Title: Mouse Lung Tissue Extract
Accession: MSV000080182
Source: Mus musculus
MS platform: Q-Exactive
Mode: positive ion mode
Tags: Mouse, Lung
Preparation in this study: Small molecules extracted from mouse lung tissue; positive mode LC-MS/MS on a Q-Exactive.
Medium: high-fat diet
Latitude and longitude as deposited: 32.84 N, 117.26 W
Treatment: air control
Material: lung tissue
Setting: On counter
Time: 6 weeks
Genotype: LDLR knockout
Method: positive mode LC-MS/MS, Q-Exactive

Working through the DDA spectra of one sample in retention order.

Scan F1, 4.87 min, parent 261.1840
79.0552 : 186 = C6H7+ (C11H18O2 lost) / 81.0700 : 299 = C6H9+ (C11H16O2 lost) / 91.0551 : 313 = C7H7+ (C10H18O2 lost) / 93.0698 : 230 = C7H9+ (C10H16O2 lost) / 95.0855 : 326 = C7H11+ (C10H14O2 lost) / 105.0700 : 373 = C8H9+ (C9H16O2 lost) / 117.0701 : 220 = C9H9+ (C8H16O2 lost) / 119.0855 : 410 = C9H11+ (C8H14O2 lost) / 131.0857 : 303 = C10H11+ (C7H14O2 lost) / 133.1013 : 311 = C10H13+ (C7H12O2 lost) / 145.1032 : 277 / 159.1171 : 309 = C12H15+ (C5H10O2 lost) / 201.1672 : 212 / 261.1846 : 999 = C17H25O2+ (precursor)
Identity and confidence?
Ion formula C17H25O2+; adduct and structure open.

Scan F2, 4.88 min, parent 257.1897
69.0702 : 215 = C5H9+ (C13H16O lost) / 95.0855 : 301 = C7H11+ (C11H14O lost) / 121.1013 : 322 = C9H13+ (C9H12O lost) / 135.0805 : 193 = C9H11O+ (C9H14 lost) / 145.1014 : 198 = C11H13+ (C7H12O lost) / 157.1013 : 241 = C12H13+ (C6H12O lost) / 159.1168 : 245 = C12H15+ (C6H10O lost) / 173.1328 : 230 = C13H17+ (C5H8O lost) / 199.1487 : 187 = C15H19+ (C3H6O lost) / 201.1278 : 176 = C14H17O+ (C4H8 lost) / 213.1637 : 244 = C16H21+ (C2H4O lost) / 215.1795 : 278 = C16H23+ (C2H2O lost) / 239.1791 : 178 = C18H23+ (H2O lost) / 257.1896 : 999 = C18H25O+ (precursor)
What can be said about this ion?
Ion formula C18H25O+; adduct and structure open. Likely class: Prenol lipids.

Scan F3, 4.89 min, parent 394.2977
60.0812 : 200 = C3H10N+ / 67.0545 : 121 = C5H7+ / 69.0701 : 79 = C5H9+ / 79.0544 : 102 = C6H7+ / 81.0700 : 161 = C6H9+ / 85.0285 : 999 = C4H5O2+ / 91.0542 : 79 = C7H7+ / 93.0698 : 186 = C7H9+ / 95.0855 : 128 = C7H11+ / 107.0856 : 122 = C8H11+ / 109.1013 : 91 = C8H13+ / 121.1012 : 103 = C9H13+ / 135.1169 : 74 = C10H15+ / 394.2956 : 727 = C23H40NO4+ (precursor)
What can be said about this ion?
Ion formula C23H40NO4+; adduct and structure open. Likely class: Fatty Acyls.

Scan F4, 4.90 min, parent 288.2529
57.0707 : 203 = C4H9+ / 69.0707 : 184 = C5H9+ / 81.0707 : 152 = C6H9+ / 83.0863 : 204 = C6H11+ / 88.0757 : 558 = C4H10NO+ / 93.0707 : 183 = C7H9+ (C9H25NO3 lost) / 95.0855 : 560 = C7H11+ (C9H23NO3 lost) / 106.0863 : 999 = C4H12NO2+ (C12H22O lost) / 107.0866 : 234 = C8H11+ (C8H23NO3 lost) / 109.1012 : 426 = C8H13+ (C8H21NO3 lost) / 119.0869 : 168 / 121.1014 : 224 = C9H13+ (C7H21NO3 lost) / 135.1170 : 694 = C10H15+ (C6H19NO3 lost) / 153.1280 : 269 = C10H17O+ (C6H17NO2 lost)
Identity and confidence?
Ion formula C16H34NO3+; adduct and structure open.
Chance of each structure for C16H33NO3 [M+H]+: Lauryl diethanolamide, CCCCCCCCCCCC(=O)N(CCO)CCO 0.12 | N-(1,3-dihydroxy-2-methylpropan-2-yl)dodecanamide, CCCCCCCCCCCC(=O)NC(C)(CO)CO 0.03 | something else 0.85

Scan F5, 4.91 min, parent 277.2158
67.0545 : 360 = C5H7+ / 71.0858 : 244 = C5H11+ / 79.0544 : 262 = C6H7+ (C12H22O2 lost) / 81.0700 : 470 = C6H9+ (C12H20O2 lost) / 91.0541 : 236 = C7H7+ (C11H22O2 lost) / 93.0699 : 543 = C7H9+ (C11H20O2 lost) / 95.0855 : 409 = C7H11+ (C11H18O2 lost) / 99.0804 : 236 = C6H11O+ (C12H18O lost) / 107.0855 : 408 = C8H11+ (C10H18O2 lost) / 109.1013 : 322 = C8H13+ (C10H16O2 lost) / 121.1014 : 280 = C9H13+ (C9H16O2 lost) / 135.1170 : 332 = C10H15+ (C8H14O2 lost) / 149.1328 : 231 = C11H17+ (C7H12O2 lost) / 277.2154 : 999 = C18H29O2+ (precursor)
Annotation?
Ion formula C18H29O2+; adduct and structure open.

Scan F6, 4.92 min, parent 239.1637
81.0699 : 319 = C6H9+ (C8H14O3 lost) / 91.0543 : 446 = C7H7+ (C7H16O3 lost) / 95.0491 : 999 = C6H7O+ (C8H16O2 lost) / 97.0649 : 312 = C6H9O+ (C8H14O2 lost) / 105.0699 : 373 = C8H9+ (C6H14O3 lost) / 107.0492 : 434 = C7H7O+ (C7H16O2 lost) / 129.0699 : 553 = C10H9+ (C4H14O3 lost) / 133.1013 : 514 = C10H13+ (C4H10O3 lost) / 135.0808 : 366 = C9H11O+ (C5H12O2 lost) / 145.1013 : 305 = C11H13+ (C3H10O3 lost) / 147.1169 : 419 = C11H15+ (C3H8O3 lost) / 149.0963 : 306 = C10H13O+ (C4H10O2 lost) / 151.1118 : 319 = C10H15O+ (C4H8O2 lost) / 175.1119 : 412 = C12H15O+ (C2H8O2 lost)
Annotation?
Ion formula C14H23O3+; adduct and structure open. Likely class: Fatty Acyls.

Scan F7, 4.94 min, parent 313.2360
57.0703 : 169 = C4H9+ / 67.0545 : 218 = C5H7+ / 69.0701 : 137 = C5H9+ / 81.0700 : 273 = C6H9+ / 85.1012 : 152 = C6H13+ / 93.0700 : 148 = C7H9+ / 95.0865 : 234 = C7H11+ / 107.0855 : 144 = C8H11+ / 109.1012 : 267 = C8H13+ / 121.1027 : 165 / 165.1272 : 200 = C11H17O+ (C7H16O3 lost) / 277.2156 : 585 = C18H29O2+ (2 H2O lost) / 295.2257 : 999 = C18H31O3+ (H2O lost) / 296.2296 : 246
Which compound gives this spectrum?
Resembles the [M+H-H2O]+ spectrum of FA 18:2;O3 (m/z 311.2217); the precursor differs by +H2. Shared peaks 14, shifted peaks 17. That gives C18H33O4+. The formula is firmer than the structure.

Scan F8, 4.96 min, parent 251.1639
57.0704 : 354 = C4H9+ (C11H14O3 lost) / 81.0701 : 320 = C6H9+ (C9H14O3 lost) / 87.0441 : 426 = C4H7O2+ (C11H16O lost) / 95.0491 : 271 = C6H7O+ (C9H16O2 lost) / 95.0855 : 327 = C7H11+ (C8H12O3 lost) / 123.1169 : 236 = C9H15+ (C6H8O3 lost) / 135.1169 : 215 = C10H15+ (C5H8O3 lost) / 145.1012 : 268 = C11H13+ (C4H10O3 lost) / 163.1116 : 320 = C11H15O+ (C4H8O2 lost) / 165.1272 : 231 = C11H17O+ (C4H6O2 lost) / 195.1017 : 445 = C11H15O3+ (C4H8 lost) / 215.1429 : 258 = C15H19O+ (2 H2O lost) / 233.1535 : 240 = C15H21O2+ (H2O lost) / 251.1637 : 999 = C15H23O3+ (precursor)
What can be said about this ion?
C15H23O3+; most likely C15H22O3 as [M+H]+. No structure assigned.

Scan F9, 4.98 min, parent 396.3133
55.0547 : 41 = C4H7+ / 60.0812 : 138 = C3H10N+ / 67.0545 : 49 = C5H7+ / 69.0701 : 87 = C5H9+ / 81.0700 : 71 = C6H9+ / 83.0856 : 48 = C6H11+ / 85.0285 : 999 = C4H5O2+ / 86.0317 : 44 / 93.0698 : 44 = C7H9+ / 95.0854 : 73 = C7H11+ / 109.1011 : 42 = C8H13+ / 133.1013 : 42 = C10H13+ / 184.0736 : 45 / 396.3111 : 452 = C23H42NO4+ (precursor)
Which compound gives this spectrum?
Ion formula C23H42NO4+; adduct and structure open. Likely class: Fatty Acyls.

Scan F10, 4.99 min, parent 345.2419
67.0545 : 692 = C5H7+ / 69.0702 : 531 = C5H9+ / 81.0700 : 843 = C6H9+ / 91.0541 : 645 = C7H7+ / 93.0698 : 765 = C7H9+ / 95.0855 : 654 = C7H11+ / 105.0699 : 728 = C8H9+ / 107.0856 : 621 = C8H11+ / 117.0700 : 588 = C9H9+ / 131.0857 : 999 = C10H11+ / 133.1012 : 576 = C10H13+ / 184.0735 : 613 / 327.2311 : 704 / 345.2408 : 949 = C22H33O3+ (precursor)
Best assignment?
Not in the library, but it fragments like 9-hydroxy-1,4a-dimethyl-7-propan-2-yl-2,3,4,9,10,10a-hexahydrophenanthrene-1-carboxylic acid (CC(C)c1ccc2c(c1)C(O)CC1C(C)(C(=O)O)CCCC21C) offset by +28.0313 = +C2H4. 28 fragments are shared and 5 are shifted. Ion C22H33O3+, neutral C22H32O3. The scaffold is a hypothesis.

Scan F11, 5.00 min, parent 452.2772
62.0604 : 276 = C2H8NO+ / 67.0546 : 53 = C5H7+ / 69.0702 : 76 = C5H9+ / 81.0700 : 85 = C6H9+ / 83.0857 : 87 = C6H11+ / 95.0864 : 60 = C7H11+ / 104.1070 : 140 = C5H14NO+ / 121.1013 : 68 = C9H13+ / 140.0684 : 170 / 155.0105 : 86 = C3H8O5P+ / 184.0734 : 71 = C5H15NO4P+ / 280.2624 : 93 = C18H34NO+ (C3H9O6P lost) / 311.2571 : 999 = C19H35O3+ (C2H8NO4P lost) / 312.2603 : 251
Identity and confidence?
Ion formula C21H43NO7P+; adduct and structure open. Likely class: Glycerophospholipids.

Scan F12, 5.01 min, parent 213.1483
67.0545 : 602 = C5H7+ (C7H14O3 lost) / 69.0701 : 229 = C5H9+ (C7H12O3 lost) / 79.0544 : 268 = C6H7+ (C6H14O3 lost) / 81.0700 : 999 = C6H9+ (C6H12O3 lost) / 83.0856 : 249 = C6H11+ (C6H10O3 lost) / 93.0698 : 683 = C7H9+ (C5H12O3 lost) / 95.0856 : 528 = C7H11+ (C5H10O3 lost) / 97.0647 : 194 = C6H9O+ (C6H12O2 lost) / 107.0855 : 382 = C8H11+ (C4H10O3 lost) / 121.1012 : 320 = C9H13+ (C3H8O3 lost) / 135.1187 : 182 / 143.0542 : 340 / 149.1327 : 631 = C11H17+ (CH2O2 + H2O lost) / 159.1188 : 282
Identity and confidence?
Ion formula C12H21O3+; adduct and structure open.
